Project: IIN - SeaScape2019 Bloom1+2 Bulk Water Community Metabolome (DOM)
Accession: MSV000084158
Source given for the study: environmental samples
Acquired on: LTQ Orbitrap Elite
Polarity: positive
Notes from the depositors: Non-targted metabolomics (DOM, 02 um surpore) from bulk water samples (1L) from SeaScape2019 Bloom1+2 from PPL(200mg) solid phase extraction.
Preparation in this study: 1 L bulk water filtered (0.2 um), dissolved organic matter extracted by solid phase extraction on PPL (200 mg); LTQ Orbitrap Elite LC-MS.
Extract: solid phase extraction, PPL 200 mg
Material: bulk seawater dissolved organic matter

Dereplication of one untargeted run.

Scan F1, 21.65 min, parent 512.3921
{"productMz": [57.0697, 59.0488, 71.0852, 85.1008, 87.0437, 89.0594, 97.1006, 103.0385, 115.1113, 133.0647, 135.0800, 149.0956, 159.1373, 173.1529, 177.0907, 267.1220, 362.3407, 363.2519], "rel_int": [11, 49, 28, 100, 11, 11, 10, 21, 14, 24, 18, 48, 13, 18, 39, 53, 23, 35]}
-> The ion is C29H54NO6+. (p = 0.93).
Peak assignments: 362.3407 C24H44NO+ (loss of C5H10O5) | 267.1220 C14H19O5+ | 177.0907 C11H13O2+ | 173.1529 C10H21O2+ | 159.1373 C9H19O2+ | 149.0956 C10H13O+ | 135.0800 C9H11O+ | 133.0647 C9H9O+ | 115.1113 C7H15O+ | 103.0385 C4H7O3+ | 97.1006 C7H13+ | 87.0437 C4H7O2+ | 85.1008 C6H13+ | 71.0852 C5H11+ | 59.0488 C3H7O+ | 57.0697 C4H9+

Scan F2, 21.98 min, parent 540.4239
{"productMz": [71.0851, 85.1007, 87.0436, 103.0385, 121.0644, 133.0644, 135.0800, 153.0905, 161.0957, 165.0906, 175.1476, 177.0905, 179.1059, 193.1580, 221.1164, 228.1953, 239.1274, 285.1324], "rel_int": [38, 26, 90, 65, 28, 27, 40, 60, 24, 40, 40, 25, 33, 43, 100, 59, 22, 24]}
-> Ion formula probably C31H58NO6+. (p = 0.58).
Peak assignments: 285.1324 C14H21O6+ | 239.1274 C13H19O4+ | 228.1953 C13H26NO2+ | 221.1164 C13H17O3+ | 193.1580 C13H21O+ | 179.1059 C11H15O2+ | 177.0905 C11H13O2+ | 175.1476 C13H19+ | 165.0906 C10H13O2+ | 161.0957 C11H13O+ | 153.0905 C9H13O2+ | 135.0800 C9H11O+ | 133.0644 C9H9O+ | 121.0644 C8H9O+ | 103.0385 C4H7O3+ | 87.0436 C4H7O2+ | 85.1007 C6H13+ | 71.0851 C5H11+

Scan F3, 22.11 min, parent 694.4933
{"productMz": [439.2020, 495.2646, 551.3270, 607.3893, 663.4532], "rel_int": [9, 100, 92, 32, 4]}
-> No confident match or formula.

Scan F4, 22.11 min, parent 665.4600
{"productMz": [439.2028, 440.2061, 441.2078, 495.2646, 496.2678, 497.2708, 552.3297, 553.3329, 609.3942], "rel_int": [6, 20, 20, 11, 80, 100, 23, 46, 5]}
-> Not annotated.

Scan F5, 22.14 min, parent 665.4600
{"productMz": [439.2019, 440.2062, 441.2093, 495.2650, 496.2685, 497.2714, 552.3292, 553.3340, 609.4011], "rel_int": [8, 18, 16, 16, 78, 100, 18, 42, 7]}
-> Not annotated.
